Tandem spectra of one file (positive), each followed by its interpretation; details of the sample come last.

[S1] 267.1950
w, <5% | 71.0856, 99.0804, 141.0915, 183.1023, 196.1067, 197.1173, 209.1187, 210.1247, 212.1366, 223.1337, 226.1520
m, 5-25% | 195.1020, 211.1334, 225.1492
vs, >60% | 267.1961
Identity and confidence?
The ion is C16H27O3+. Class: Pyrans. Retention 23.0 min.

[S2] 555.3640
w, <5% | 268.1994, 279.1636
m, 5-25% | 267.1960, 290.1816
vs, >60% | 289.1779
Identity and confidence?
C32H52NaO6+; most likely C16H26O3 as [2M+Na]+. No structure assigned. Class: Pyrans. This ion alone may not settle the call. Retention 23.1 min.

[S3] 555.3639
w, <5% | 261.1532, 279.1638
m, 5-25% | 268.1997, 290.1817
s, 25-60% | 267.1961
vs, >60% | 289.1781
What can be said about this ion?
No confident match or formula. Retention 23.1 min.

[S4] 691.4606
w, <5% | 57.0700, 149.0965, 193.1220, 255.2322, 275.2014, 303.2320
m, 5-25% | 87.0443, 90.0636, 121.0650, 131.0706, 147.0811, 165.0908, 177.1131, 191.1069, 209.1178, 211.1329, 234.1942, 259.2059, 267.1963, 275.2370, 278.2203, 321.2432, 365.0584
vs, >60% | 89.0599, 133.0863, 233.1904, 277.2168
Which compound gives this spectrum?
The ion is C36H67O12+. Retention 23.3 min.

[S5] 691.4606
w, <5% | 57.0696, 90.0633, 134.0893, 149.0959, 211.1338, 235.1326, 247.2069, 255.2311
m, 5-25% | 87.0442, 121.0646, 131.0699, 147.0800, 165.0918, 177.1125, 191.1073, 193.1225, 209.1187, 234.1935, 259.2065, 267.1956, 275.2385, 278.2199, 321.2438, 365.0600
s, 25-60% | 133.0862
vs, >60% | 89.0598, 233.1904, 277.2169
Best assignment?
The ion is C36H67O12+. Retention 23.3 min.

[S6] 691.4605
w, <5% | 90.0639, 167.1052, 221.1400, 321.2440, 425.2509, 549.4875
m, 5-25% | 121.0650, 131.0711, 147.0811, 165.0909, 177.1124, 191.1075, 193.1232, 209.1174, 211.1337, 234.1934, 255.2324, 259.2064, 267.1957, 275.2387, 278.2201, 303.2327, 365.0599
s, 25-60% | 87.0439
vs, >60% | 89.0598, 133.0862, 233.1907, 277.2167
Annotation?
C36H67O12+; most likely C36H66O12 as [M+H]+. No structure assigned. Retention 23.4 min.
Candidates for C36H66O12 [M+H]+, with the chance of each: Octoxynol-11, CC(C)(C)CC(C)(C)c1ccc(OCCOCCOCCOCCOCCOCCOCCOCCOCCOCCOCCO)cc1 30% | CCCCCCCCc1ccc(OCCOCCOCCOCCOCCOCCOCCOCCOCCOCCOCCO)cc1 16% | something else 54%

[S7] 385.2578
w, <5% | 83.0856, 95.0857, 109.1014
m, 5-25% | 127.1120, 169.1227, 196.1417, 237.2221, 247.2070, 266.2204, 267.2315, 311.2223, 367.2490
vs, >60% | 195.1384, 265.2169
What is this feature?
C21H37O6+; most likely C21H36O6 as [M+H]+. No structure assigned. Retention 24.4 min.

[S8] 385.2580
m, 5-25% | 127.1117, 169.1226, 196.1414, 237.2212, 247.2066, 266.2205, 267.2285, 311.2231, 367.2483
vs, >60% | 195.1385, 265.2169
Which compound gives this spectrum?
C21H37O6+; most likely C21H36O6 as [M+H]+. No structure assigned. Retention 24.5 min.

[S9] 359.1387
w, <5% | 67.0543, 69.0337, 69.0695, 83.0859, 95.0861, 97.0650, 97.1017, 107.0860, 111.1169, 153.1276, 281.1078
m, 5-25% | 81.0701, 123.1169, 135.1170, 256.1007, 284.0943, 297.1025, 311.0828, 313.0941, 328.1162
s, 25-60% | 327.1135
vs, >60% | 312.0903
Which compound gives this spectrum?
C22H19N2O3+; most likely C22H18N2O3 as [M+H]+. No structure assigned. Retention 25.2 min.

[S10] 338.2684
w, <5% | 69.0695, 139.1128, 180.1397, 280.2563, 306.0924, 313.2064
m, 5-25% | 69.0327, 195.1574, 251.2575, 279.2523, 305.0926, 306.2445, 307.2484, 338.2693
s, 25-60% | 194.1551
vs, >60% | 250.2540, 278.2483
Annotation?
C20H36NO3+; most likely C20H35NO3 as [M+H]+. No structure assigned. Retention 25.2 min.

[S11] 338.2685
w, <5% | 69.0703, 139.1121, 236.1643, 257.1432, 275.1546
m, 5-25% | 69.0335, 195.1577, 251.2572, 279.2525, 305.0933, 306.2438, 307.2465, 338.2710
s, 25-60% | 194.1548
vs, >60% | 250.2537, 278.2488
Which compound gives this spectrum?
C20H36NO3+; most likely C20H35NO3 as [M+H]+. No structure assigned. Retention 25.2 min.

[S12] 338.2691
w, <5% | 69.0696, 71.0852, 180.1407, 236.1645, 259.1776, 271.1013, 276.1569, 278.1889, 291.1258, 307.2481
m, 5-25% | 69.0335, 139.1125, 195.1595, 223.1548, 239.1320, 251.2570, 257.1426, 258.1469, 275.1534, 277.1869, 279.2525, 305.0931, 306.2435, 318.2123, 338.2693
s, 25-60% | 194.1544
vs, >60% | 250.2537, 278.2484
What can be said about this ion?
C20H36NO3+; most likely C20H35NO3 as [M+H]+. No structure assigned. Retention 25.2 min.

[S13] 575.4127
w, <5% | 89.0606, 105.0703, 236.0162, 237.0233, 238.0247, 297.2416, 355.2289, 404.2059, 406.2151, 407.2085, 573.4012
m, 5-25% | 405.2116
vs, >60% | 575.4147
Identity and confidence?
Unknown. Retention 26.3 min.

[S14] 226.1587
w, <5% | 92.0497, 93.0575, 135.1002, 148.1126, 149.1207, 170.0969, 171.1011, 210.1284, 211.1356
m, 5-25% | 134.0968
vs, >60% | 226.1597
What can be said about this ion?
The ion is C16H20N+. Class: Benzene and substituted derivatives. Retention 26.4 min.

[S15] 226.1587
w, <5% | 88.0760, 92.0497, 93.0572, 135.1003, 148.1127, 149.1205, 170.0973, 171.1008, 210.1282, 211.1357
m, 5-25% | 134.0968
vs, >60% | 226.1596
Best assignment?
The ion is C16H20N+. Class: Benzene and substituted derivatives. Retention 26.4 min.

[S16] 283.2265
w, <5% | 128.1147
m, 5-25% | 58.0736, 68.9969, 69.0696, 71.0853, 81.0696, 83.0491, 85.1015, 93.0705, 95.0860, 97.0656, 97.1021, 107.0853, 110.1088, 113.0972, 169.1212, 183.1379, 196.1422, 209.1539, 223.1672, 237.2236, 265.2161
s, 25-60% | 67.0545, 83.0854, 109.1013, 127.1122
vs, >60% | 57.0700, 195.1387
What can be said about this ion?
The ion is C17H31O3+. Retention 27.2 min.
Candidates for C17H30O3 [M+H]+, with the chance of each: pseudopyronine B, CCCCCCCC1=CC(=O)C(O)(CCCCCC)O1 12% | something else 88%

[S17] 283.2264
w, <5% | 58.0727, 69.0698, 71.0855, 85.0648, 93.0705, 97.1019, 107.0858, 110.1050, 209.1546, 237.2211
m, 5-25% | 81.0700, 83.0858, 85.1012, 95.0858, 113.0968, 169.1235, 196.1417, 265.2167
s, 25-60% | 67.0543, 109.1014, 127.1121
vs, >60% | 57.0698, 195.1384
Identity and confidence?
The ion is C17H31O3+. Retention 27.3 min.

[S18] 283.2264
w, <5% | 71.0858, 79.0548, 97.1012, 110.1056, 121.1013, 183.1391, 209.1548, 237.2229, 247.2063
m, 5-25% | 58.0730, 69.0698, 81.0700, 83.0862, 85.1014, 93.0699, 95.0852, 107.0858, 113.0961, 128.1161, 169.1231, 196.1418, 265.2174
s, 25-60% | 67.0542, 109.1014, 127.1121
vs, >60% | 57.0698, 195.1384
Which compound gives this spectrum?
The ion is C17H31O3+. Retention 27.3 min.

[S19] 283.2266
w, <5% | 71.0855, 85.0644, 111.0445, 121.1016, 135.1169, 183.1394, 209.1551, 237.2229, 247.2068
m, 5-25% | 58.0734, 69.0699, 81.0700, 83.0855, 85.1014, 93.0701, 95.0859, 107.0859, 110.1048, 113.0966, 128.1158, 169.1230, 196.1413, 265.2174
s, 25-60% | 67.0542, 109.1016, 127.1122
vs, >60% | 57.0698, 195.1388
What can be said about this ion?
The ion is C17H31O3+. Retention 27.3 min.

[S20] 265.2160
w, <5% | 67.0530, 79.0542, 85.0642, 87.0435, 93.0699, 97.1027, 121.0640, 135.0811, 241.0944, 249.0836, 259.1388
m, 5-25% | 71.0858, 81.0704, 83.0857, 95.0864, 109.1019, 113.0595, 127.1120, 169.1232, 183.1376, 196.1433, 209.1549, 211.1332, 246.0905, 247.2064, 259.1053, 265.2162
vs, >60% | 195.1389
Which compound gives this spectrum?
The ion is C17H29O2+. Retention 27.4 min.

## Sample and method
Species: Pseudomonas putida
Instrument: maXis
Study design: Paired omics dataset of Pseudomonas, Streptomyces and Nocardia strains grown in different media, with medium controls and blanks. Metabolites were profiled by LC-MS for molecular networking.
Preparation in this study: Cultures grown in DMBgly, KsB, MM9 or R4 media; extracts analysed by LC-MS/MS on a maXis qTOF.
Medium: DMBgly
Strain: BW11M1
Project: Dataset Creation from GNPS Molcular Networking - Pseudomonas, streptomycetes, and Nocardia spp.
